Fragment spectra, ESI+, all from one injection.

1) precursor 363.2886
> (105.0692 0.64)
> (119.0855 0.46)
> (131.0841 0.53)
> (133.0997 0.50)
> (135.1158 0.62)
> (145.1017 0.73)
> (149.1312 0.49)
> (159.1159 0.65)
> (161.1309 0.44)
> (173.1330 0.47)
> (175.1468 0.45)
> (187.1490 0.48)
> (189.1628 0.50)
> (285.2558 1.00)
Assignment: Fragment formulas: 285.2558 C21H33+, 189.1628 C14H21+, 159.1159 C12H15+, 135.1158 C10H15+, 131.0841 C10H11+, 105.0692 C8H9+. Ion formula C23H39O3+; adduct and structure open. Estimated probability 0.98. Observed at 11.2 min.

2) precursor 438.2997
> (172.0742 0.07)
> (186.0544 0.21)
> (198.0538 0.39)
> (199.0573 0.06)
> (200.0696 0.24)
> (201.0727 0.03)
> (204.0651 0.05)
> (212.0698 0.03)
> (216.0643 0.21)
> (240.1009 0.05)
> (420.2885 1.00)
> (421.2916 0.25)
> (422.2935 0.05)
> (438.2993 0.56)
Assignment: Fragments: 420.2885 C28H38NO2+, 200.0696 C12H10NO2+, 198.0538 C12H8NO2+. Ion formula C28H40NO3+; adduct and structure open. Estimated probability 0.97. Observed at 13.4 min.

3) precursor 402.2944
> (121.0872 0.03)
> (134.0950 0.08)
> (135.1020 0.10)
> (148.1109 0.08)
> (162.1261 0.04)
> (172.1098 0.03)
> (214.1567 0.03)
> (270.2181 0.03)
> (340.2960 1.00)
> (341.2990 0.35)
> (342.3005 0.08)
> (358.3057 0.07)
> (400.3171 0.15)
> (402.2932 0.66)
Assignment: Unassigned. Observed at 10.5 min.

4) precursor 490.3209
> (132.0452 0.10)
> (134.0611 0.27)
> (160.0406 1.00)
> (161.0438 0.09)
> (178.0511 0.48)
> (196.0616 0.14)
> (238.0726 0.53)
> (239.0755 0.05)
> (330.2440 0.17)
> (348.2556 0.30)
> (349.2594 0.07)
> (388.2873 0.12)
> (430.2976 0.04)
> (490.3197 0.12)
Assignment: Unknown. Observed at 11.9 min.

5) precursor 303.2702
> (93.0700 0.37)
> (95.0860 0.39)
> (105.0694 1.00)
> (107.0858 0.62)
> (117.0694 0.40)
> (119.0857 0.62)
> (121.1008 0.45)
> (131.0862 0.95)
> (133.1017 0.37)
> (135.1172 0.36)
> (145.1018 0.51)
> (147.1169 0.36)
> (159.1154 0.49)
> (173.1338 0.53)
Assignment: Fragments: 159.1154 C12H15+, 121.1008 C9H13+, 119.0857 C9H11+, 117.0694 C9H9+, 107.0858 C8H11+, 105.0694 C8H9+. Ion formula C21H35O+; adduct and structure open. Estimated probability 0.98. Observed at 11.8 min.

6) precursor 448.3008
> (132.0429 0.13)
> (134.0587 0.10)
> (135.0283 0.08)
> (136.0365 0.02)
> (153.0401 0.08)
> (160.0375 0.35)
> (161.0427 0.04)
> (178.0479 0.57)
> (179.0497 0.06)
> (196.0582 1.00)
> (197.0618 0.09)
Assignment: Peaks explained: 196.0582 C9H10NO4+, 178.0479 C9H8NO3+. Ion formula C26H42NO5+; adduct and structure open. Estimated probability 0.98. Observed at 10.2 min.

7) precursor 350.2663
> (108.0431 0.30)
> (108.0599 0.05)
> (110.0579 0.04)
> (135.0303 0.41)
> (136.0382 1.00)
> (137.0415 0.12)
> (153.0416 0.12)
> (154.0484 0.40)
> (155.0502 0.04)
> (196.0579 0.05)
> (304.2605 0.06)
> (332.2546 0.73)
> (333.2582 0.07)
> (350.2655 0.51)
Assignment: Fragment formulas: 332.2546 C21H34NO2+, 304.2605 C20H34NO+, 154.0484 C7H8NO3+, 136.0382 C7H6NO2+, 108.0431 C6H6NO+. C21H36NO3+; most likely C21H35NO3 as [M+H]+. No structure assigned. Class: Benzene and substituted derivatives. Estimated probability 0.98. Observed at 9.6 min.

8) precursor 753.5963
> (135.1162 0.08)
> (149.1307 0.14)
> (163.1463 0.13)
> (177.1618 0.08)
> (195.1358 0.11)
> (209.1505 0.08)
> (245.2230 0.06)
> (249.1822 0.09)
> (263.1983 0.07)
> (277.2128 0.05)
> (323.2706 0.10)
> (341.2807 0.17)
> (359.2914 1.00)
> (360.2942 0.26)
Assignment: Main product ions: 359.2914 C24H39O2+, 341.2807 C24H37O+, 163.1463 C12H19+, 149.1307 C11H17+. Ion formula C48H81O6+; adduct and structure open. Class: Steroids and steroid derivatives. Estimated probability 1.00. Observed at 9.9 min.

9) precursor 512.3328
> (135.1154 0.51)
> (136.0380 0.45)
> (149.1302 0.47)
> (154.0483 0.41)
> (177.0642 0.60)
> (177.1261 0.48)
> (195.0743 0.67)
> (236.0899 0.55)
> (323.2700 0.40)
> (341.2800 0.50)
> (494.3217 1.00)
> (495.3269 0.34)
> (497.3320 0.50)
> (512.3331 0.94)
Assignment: Main product ions: 494.3217 C31H44NO4+, 341.2800 C24H37O+, 236.0899 C12H14NO4+, 177.1261 C12H17O+, 136.0380 C7H6NO2+, 135.1154 C10H15+. C31H46NO5+; most likely C31H45NO5 as [M+H]+. No structure assigned. Class: Steroids and steroid derivatives. Estimated probability 0.94. Observed at 9.8 min.
Candidates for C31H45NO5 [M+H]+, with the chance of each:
- CC(CCC(=O)Nc1ccc(O)c(C(=O)O)c1)C1CCC2C3CCC4CC(O)CCC4(C)C3CCC12C (in silico), p=17%
- CC(CCC(=O)Nc1ccc(O)c(C(=O)O)c1)C1CCC2C3C(O)CC4CCCCC4(C)C3CCC12C, p=6%
- none of these, p=77%

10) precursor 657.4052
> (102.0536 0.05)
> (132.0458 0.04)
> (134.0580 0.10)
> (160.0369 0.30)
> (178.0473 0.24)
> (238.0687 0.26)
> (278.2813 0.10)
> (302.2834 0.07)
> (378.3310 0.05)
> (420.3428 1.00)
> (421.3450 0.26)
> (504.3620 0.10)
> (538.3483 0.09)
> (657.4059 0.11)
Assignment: No annotation. Observed at 9.7 min.

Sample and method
The study covers: Homo sapiens, Rattus norvegicus
Instrument: maXis
Preparation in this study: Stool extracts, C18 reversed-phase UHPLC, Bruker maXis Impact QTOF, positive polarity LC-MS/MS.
Material: stool
Method: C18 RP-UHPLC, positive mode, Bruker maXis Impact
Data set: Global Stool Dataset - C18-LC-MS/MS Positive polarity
Keywords: Stool
